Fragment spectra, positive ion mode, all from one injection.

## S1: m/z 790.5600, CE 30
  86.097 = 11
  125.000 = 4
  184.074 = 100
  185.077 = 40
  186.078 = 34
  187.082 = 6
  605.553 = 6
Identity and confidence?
Ion C42H81NO10P+, likely [M+H]+ of C42H80NO10P; structure open. RT 2099 s.
Peak formulas, by exact mass: 86.097: C5H12N+; 125.000: C2H6O4P+; 184.074: C5H15NO4P+; 605.553: C39H73O4+

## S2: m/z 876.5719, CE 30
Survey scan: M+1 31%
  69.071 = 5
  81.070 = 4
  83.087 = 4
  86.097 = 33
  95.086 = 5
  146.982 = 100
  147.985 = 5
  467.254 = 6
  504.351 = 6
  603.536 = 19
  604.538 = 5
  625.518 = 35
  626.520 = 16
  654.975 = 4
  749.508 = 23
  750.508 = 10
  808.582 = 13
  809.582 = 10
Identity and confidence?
Not annotated. RT 2103 s.

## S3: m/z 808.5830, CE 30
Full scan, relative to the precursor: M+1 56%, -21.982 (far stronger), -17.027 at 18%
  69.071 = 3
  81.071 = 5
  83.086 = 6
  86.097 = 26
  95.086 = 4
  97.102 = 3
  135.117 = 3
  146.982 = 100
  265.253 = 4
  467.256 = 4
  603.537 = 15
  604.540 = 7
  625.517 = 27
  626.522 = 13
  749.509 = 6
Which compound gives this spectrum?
Ion formula C44H84NNaO8P+; adduct and structure open. RT 2108 s.
Peak formulas, by exact mass: 81.071: C6H9+; 83.086: C6H11+; 86.097: C5H12N+; 95.086: C7H11+; 146.982: C2H5NaO4P+; 603.537: C39H71O4+

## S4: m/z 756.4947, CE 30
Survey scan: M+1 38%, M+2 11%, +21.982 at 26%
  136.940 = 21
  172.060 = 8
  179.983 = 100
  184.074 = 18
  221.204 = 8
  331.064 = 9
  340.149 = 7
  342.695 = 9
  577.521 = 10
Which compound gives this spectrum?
[M+K]+ of PE 34:1, C39H76NO8P. Another ion of the same compound would help confirm this. RT 2115 s.
Peak formulas, by exact mass: 179.983: C2H8KNO4P+; 577.521: C37H69O4+

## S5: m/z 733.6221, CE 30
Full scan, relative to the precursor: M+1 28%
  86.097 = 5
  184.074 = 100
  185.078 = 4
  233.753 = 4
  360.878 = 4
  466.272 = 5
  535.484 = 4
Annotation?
Level 3: SM 36:0;O2 | C41H85N2O6P | [M+H]+. Only the total of carbons and double bonds is known. RT 2118 s.
Peak formulas, by exact mass: 86.097: C5H12N+; 184.074: C5H15NO4P+

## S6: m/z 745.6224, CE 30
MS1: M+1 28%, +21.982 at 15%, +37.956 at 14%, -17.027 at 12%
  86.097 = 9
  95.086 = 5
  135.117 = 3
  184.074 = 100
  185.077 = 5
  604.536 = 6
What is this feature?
Level 3: SM 37:1;O2 | C42H85N2O6P | [M+H]+. RT 2120 s.
Peak formulas, by exact mass: 86.097: C5H12N+; 95.086: C7H11+; 184.074: C5H15NO4P+

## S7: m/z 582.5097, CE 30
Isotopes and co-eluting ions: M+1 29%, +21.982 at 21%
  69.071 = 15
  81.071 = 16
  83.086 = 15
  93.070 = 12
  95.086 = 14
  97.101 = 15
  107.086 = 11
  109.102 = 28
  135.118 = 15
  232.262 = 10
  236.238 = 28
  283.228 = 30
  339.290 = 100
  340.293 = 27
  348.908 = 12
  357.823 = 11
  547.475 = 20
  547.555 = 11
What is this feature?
Ion formula C35H68NO5+; adduct and structure open. RT 2125 s.
Peak formulas, by exact mass: 69.071: C5H9+; 81.071: C6H9+; 83.086: C6H11+; 93.070: C7H9+; 95.086: C7H11+; 97.101: C7H13+; 107.086: C8H11+; 109.102: C8H13+; 135.118: C10H15+; 236.238: C16H30N+; 283.228: C17H31O3+; 339.290: C21H39O3+; 547.475: C35H63O4+ (H2O + NH3 lost)

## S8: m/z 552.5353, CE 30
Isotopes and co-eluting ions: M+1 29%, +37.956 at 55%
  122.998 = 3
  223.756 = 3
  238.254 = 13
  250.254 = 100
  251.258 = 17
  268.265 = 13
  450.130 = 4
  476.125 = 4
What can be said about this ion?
Ion C35H70NO3+, likely [M+H]+ of C35H69NO3; structure open. RT 2128 s.
Peak formulas, by exact mass: 238.254: C16H32N+; 250.254: C17H32N+; 268.265: C17H34NO+

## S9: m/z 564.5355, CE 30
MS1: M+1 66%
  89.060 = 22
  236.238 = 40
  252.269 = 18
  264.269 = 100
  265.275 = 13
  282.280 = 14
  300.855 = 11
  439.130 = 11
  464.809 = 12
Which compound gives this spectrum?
Level 3: Cer 36:2;O2 | C36H69NO3 | [M+H]+. RT 2137 s.
Peak formulas, by exact mass: 236.238: C16H30N+; 252.269: C17H34N+; 264.269: C18H34N+; 282.280: C18H36NO+

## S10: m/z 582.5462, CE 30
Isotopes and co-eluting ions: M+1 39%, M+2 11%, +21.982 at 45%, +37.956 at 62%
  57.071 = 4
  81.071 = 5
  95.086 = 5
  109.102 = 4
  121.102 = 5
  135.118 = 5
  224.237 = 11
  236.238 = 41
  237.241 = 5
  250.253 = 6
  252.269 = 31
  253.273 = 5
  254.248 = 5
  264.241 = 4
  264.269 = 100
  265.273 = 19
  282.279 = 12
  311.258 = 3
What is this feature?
[M+H]+ of Cer 36:1;O3, C36H71NO4. RT 2137 s.
Peak formulas, by exact mass: 81.071: C6H9+; 95.086: C7H11+; 109.102: C8H13+; 121.102: C9H13+; 135.118: C10H15+; 236.238: C16H30N+; 250.253: C17H32N+; 252.269: C17H34N+; 264.269: C18H34N+; 282.279: C18H36NO+

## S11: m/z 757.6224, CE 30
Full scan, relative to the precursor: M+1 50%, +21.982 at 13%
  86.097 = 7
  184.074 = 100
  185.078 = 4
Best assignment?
SM 38:2;O2, C43H85N2O6P, [M+H]+; sphingomyelin by its class-specific fragments. RT 2147 s.
Peak formulas, by exact mass: 86.097: C5H12N+; 184.074: C5H15NO4P+

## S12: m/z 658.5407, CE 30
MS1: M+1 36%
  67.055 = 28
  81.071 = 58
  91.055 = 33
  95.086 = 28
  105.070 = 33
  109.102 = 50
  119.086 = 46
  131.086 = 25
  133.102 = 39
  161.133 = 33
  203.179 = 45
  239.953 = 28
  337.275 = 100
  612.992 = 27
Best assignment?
Tentative composition C41H72NO5+. RT 2150 s.
Peak formulas, by exact mass: 67.055: C5H7+; 81.071: C6H9+; 91.055: C7H7+; 95.086: C7H11+; 105.070: C8H9+; 109.102: C8H13+; 119.086: C9H11+; 131.086: C10H11+; 133.102: C10H13+; 161.133: C12H17+; 203.179: C15H23+; 337.275: C21H37O3+

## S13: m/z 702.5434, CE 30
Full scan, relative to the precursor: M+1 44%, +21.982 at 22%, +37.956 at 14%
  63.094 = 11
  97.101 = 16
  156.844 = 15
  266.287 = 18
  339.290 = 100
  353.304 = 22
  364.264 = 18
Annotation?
Ion formula C39H77NO7P+; adduct and structure open. RT 2158 s.
Peak formulas, by exact mass: 97.101: C7H13+; 339.290: C21H39O3+; 364.264: C25H34NO+

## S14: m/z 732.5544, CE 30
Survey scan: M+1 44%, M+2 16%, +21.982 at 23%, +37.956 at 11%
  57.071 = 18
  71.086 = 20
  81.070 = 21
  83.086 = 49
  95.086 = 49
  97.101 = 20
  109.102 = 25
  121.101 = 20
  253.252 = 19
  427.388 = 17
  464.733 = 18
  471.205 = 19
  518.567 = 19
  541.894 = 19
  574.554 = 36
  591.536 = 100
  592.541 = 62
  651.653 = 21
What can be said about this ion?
phosphatidylethanolamine; PE 35:1; C40H78NO8P; [M+H]+. RT 2172 s.
Peak formulas, by exact mass: 57.071: C4H9+; 71.086: C5H11+; 81.070: C6H9+; 83.086: C6H11+; 95.086: C7H11+; 97.101: C7H13+; 109.102: C8H13+; 121.101: C9H13+; 518.567: C36H72N+; 591.536: C38H71O4+

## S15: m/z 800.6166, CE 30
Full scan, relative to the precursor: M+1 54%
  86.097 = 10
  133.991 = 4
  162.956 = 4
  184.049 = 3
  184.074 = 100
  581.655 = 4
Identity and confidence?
Ion formula C45H87NO8P+; adduct and structure open. Likely class: Glycerophospholipids. RT 2176 s.
Peak formulas, by exact mass: 86.097: C5H12N+; 184.074: C5H15NO4P+

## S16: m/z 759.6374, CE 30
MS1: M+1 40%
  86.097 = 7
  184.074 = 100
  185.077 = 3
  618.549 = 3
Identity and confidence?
Level 3: SM 38:1;O2 | C43H87N2O6P | [M+H]+. RT 2191 s.
Peak formulas, by exact mass: 86.097: C5H12N+; 184.074: C5H15NO4P+

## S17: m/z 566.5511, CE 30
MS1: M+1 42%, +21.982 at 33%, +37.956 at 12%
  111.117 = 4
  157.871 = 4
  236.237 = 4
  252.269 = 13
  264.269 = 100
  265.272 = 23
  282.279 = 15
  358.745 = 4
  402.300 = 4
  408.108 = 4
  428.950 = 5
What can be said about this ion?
[M+H]+ of Cer 18:1;O2/18:0, C36H71NO3 (rule-based lipid annotation). RT 2191 s.
Peak formulas, by exact mass: 252.269: C17H34N+; 264.269: C18H34N+; 282.279: C18H36NO+

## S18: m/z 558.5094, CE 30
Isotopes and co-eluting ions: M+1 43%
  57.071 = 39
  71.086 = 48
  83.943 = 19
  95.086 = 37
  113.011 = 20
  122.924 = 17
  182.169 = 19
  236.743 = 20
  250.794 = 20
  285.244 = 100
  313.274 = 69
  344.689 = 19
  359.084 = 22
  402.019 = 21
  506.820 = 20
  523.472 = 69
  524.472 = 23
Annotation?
Lipid: DG 14:0_16:0 (C33H64O5, [M+NH4]+). RT 2193 s.
Peak formulas, by exact mass: 57.071: C4H9+; 71.086: C5H11+; 95.086: C7H11+; 285.244: C17H33O3+; 313.274: C19H37O3+; 523.472: C33H63O4+ (H2O + NH3 lost)

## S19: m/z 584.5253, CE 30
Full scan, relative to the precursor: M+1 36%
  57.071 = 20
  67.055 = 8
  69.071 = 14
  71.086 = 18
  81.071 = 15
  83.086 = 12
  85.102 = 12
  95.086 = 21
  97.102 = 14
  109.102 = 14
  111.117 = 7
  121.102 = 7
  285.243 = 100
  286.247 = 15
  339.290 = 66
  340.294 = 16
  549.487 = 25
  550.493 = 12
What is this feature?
DG 14:0_18:1, C35H66O5, [M+NH4]+; diacylglycerol by its class-specific fragments. RT 2203 s.
Peak formulas, by exact mass: 57.071: C4H9+; 67.055: C5H7+; 69.071: C5H9+; 71.086: C5H11+; 81.071: C6H9+; 83.086: C6H11+; 85.102: C6H13+; 95.086: C7H11+; 97.102: C7H13+; 109.102: C8H13+; 111.117: C8H15+; 121.102: C9H13+; 285.243: C17H33O3+; 339.290: C21H39O3+

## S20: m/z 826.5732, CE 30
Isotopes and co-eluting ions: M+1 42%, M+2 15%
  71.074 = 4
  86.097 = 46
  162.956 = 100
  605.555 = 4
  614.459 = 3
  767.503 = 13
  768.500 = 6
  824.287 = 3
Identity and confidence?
[M+K]+ of PC 36:1, C44H86NO8P. Another ion of the same compound would help confirm this. RT 2205 s.
Peak formulas, by exact mass: 86.097: C5H12N+; 162.956: C2H5KO4P+

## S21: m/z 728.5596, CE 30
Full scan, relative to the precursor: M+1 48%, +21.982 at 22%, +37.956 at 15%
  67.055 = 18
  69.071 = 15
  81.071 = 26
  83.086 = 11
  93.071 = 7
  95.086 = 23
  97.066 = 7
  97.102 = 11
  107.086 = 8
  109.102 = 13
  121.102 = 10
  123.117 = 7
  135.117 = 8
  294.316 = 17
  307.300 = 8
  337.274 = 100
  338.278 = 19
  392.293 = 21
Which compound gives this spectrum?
Ion formula C41H79NO7P+; adduct and structure open. RT 2211 s.
Peak formulas, by exact mass: 67.055: C5H7+; 69.071: C5H9+; 81.071: C6H9+; 83.086: C6H11+; 93.071: C7H9+; 95.086: C7H11+; 97.066: C6H9O+; 97.102: C7H13+; 107.086: C8H11+; 109.102: C8H13+; 121.102: C9H13+; 123.117: C9H15+; 135.117: C10H15+; 294.316: C20H40N+; 307.300: C21H39O+; 337.274: C21H37O3+; 392.293: C20H43NO4P+

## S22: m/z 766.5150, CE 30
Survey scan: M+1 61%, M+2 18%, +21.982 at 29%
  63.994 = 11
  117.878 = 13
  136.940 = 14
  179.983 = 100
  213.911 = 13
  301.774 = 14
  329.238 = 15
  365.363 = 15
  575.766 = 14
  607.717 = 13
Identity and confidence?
[M+K]+ of PE O-36:3, C41H78NO7P. Another ion of the same compound would help confirm this. RT 2211 s.
Peak formulas, by exact mass: 179.983: C2H8KNO4P+

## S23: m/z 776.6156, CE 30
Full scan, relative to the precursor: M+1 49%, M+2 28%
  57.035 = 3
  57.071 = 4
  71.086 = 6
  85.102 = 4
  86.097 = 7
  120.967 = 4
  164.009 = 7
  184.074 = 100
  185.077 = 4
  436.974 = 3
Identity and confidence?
[M+H]+ of PC 35:0, C43H86NO8P (rule-based lipid annotation). RT 2220 s.
Peak formulas, by exact mass: 57.071: C4H9+; 71.086: C5H11+; 86.097: C5H12N+; 184.074: C5H15NO4P+

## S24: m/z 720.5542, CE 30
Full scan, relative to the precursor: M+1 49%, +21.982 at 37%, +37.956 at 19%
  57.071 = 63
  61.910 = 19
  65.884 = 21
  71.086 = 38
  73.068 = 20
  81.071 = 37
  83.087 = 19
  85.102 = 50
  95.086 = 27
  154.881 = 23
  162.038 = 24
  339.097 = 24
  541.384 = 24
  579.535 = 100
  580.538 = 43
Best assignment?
[M+H]+ of PE 34:0, C39H78NO8P (rule-based lipid annotation). RT 2221 s.
Peak formulas, by exact mass: 57.071: C4H9+; 71.086: C5H11+; 81.071: C6H9+; 85.102: C6H13+; 95.086: C7H11+; 579.535: C37H71O4+

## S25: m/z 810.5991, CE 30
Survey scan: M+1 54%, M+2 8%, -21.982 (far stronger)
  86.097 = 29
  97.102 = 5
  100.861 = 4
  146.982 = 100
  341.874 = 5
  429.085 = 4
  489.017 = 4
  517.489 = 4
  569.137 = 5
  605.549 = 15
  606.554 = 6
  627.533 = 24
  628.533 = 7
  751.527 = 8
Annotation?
[M+Na]+ of PC 36:1, C44H86NO8P. Another ion of the same compound would help confirm this. RT 2222 s.
Peak formulas, by exact mass: 86.097: C5H12N+; 97.102: C7H13+; 146.982: C2H5NaO4P+; 605.549: C37H74NaO4+; 627.533: C39H72NaO4+; 751.527: C41H77NaO8P+ (C3H9N lost)

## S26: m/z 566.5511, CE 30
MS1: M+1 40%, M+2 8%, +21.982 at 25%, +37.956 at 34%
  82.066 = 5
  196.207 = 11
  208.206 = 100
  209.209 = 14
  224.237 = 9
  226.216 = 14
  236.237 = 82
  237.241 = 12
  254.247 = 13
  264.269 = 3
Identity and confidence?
Ion C36H72NO3+, likely [M+H]+ of C36H71NO3; structure open. RT 2226 s.
Peak formulas, by exact mass: 82.066: C5H8N+; 196.207: C13H26N+; 208.206: C14H26N+; 224.237: C15H30N+; 236.237: C16H30N+

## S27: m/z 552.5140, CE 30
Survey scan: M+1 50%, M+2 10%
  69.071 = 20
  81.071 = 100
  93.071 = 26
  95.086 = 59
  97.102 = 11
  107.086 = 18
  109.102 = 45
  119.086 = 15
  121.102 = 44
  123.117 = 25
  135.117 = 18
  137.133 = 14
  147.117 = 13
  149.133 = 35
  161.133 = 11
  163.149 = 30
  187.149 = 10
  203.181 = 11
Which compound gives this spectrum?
Ion formula C38H66NO+; adduct and structure open. Likely class: Prenol lipids. RT 2237 s.
Peak formulas, by exact mass: 69.071: C5H9+; 81.071: C6H9+; 93.071: C7H9+; 95.086: C7H11+; 97.102: C7H13+; 107.086: C8H11+; 109.102: C8H13+; 119.086: C9H11+; 121.102: C9H13+; 123.117: C9H15+; 135.117: C10H15+; 137.133: C10H17+; 147.117: C11H15+; 149.133: C11H17+; 161.133: C12H17+; 163.149: C12H19+; 187.149: C14H19+; 203.181: C15H23+

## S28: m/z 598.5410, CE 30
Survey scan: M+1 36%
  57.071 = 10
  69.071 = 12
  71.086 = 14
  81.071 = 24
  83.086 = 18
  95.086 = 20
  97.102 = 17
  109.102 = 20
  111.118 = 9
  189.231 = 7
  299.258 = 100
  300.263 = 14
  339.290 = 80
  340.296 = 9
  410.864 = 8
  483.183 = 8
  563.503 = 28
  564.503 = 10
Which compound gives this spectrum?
Level 3: DG 15:0_18:1 | C36H68O5 | [M+NH4]+. RT 2239 s.
Peak formulas, by exact mass: 57.071: C4H9+; 69.071: C5H9+; 71.086: C5H11+; 81.071: C6H9+; 83.086: C6H11+; 95.086: C7H11+; 97.102: C7H13+; 109.102: C8H13+; 111.118: C8H15+; 299.258: C18H35O3+; 339.290: C21H39O3+

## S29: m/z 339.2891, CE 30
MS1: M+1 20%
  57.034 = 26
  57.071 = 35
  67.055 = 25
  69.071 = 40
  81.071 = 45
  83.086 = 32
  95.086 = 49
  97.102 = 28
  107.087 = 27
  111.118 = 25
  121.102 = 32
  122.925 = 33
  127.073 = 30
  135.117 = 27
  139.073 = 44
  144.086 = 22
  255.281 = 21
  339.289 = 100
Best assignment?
Ion formula C21H39O3+; adduct and structure open. RT 2251 s.
Peak formulas, by exact mass: 57.034: C3H5O+; 57.071: C4H9+; 67.055: C5H7+; 69.071: C5H9+; 81.071: C6H9+; 83.086: C6H11+; 95.086: C7H11+; 97.102: C7H13+; 107.087: C8H11+; 111.118: C8H15+; 121.102: C9H13+; 135.117: C10H15+; 339.289: precursor

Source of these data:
Study organism: Reticulitermes speratus
MS platform: Q Exactive
Sample metadata: tissue: Secondary queen midgut content; organism: Reticulitermes speratus; isolate: SQMC_MT548; sex: female
